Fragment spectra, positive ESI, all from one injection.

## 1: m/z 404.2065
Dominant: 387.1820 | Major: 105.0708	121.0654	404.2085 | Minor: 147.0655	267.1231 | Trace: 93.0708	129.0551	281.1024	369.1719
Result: C22H30NO6+; most likely C22H26O6 as [M+NH4]+. No structure assigned. Estimated probability 0.99. Elutes at 0.6 min.
Ranked candidates for C22H26O6 [M+NH4]+: Cc1ccc(C2OC3COC(c4ccc(C)cc4)OC3C(C(O)CO)O2)cc1: 47%; Cc1cccc(C2OC3COC(c4cccc(C)c4)OC3C(C(O)CO)O2)c1: 6%; Cc1ccccc1C1OC2COC(c3ccccc3C)OC2C(C(O)CO)O1: 5%; Cc1ccc(C2OCC(C3OC(c4ccc(C)cc4)OC3C(O)CO)O2)cc1: 4%; something else: 38%
Fragment ions: 404.2085 C22H30NO6+ precursor; 387.1820 C22H27O6+; 267.1231 C14H19O5+; 147.0655 C6H11O4+; 129.0551 C6H9O3+; 121.0654 C8H9O+; 105.0708 C8H9+

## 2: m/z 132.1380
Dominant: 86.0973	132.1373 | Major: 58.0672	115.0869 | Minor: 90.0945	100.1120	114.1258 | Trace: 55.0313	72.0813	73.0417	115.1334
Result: C7H18NO+; most likely C7H17NO as [M+H]+. No structure assigned. Estimated probability 0.92. Elutes at 1.1 min.
Fragment ions: 132.1373 C7H18NO+ precursor; 100.1120 C6H14N+; 86.0973 C5H12N+; 72.0813 C4H10N+

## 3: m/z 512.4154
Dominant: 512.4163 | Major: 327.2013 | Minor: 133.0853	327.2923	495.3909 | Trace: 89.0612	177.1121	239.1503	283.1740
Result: C26H58NO8+; most likely C26H54O8 as [M+NH4]+. No structure assigned. Estimated probability 0.97. Elutes at 1.6 min.
Ranked candidates for C26H54O8 [M+NH4]+: Dodecylheptaglycol, CCCCCCCCCCCCOCCOCCOCCOCCOCCOCCOCCO: 14%; CCCCCCCCCCC(C)OCCOCCOCCOCCOCCOCCOCCO (in silico): 7%; CCCCCCCC(CCCC)OCCOCCOCCOCCOCCOCCOCCO: 6%; something else: 73%
Fragment ions: 512.4163 C26H58NO8+ precursor; 495.3909 C26H55O8+; 327.2013 C14H31O8+; 177.1121 C8H17O4+; 133.0853 C6H13O3+

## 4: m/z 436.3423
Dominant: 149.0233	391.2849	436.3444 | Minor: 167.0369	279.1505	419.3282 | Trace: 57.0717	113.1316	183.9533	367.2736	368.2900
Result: C26H46NO4+; most likely C26H42O4 as [M+NH4]+. No structure assigned. Estimated probability 0.92. Elutes at 3.2 min.
Fragment ions: 436.3444 C26H46NO4+ precursor; 391.2849 C24H39O4+; 149.0233 C8H5O3+

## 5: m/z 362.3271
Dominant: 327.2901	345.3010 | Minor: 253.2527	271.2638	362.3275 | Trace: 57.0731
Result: Composition C20H44NO4+; not identified further. Estimated probability 1.00. Elutes at 3.3 min.
Fragment ions: 362.3275 C20H44NO4+ precursor; 345.3010 C20H41O4+; 327.2901 C20H39O3+; 271.2638 C17H35O2+; 253.2527 C17H33O+

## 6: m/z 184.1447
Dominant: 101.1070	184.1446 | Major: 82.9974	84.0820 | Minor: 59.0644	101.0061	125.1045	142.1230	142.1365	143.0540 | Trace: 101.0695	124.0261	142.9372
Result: Composition C9H18N3O+; not identified further. This ion alone may not settle the call. Estimated probability 0.95. Elutes at 3.6 min.
Fragment ions: 184.1446 C9H18N3O+ precursor; 142.1230 C8H16NO+; 101.1070 C5H13N2+; 84.0820 C5H10N+

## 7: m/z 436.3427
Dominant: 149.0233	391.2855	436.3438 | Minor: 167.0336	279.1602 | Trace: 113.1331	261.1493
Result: C26H46NO4+; most likely C26H42O4 as [M+NH4]+. No structure assigned. Estimated probability 0.94. Elutes at 3.7 min.
Fragment ions: 436.3438 C26H46NO4+ precursor; 391.2855 C24H39O4+; 279.1602 C16H23O4+; 167.0336 C8H7O4+; 149.0233 C8H5O3+; 113.1331 C8H17+

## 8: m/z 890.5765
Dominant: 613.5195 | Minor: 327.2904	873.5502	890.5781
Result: C46H85NO13P+; most likely C46H81O13P as [M+NH4]+. No structure assigned. Estimated probability 0.99. Elutes at 5.5 min.
Fragment ions: 890.5781 C46H85NO13P+ precursor; 873.5502 C46H82O13P+; 613.5195 C40H69O4+; 327.2904 C20H39O3+

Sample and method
Material: lipid standards
Run type: standard
Method: positive mode
Dataset: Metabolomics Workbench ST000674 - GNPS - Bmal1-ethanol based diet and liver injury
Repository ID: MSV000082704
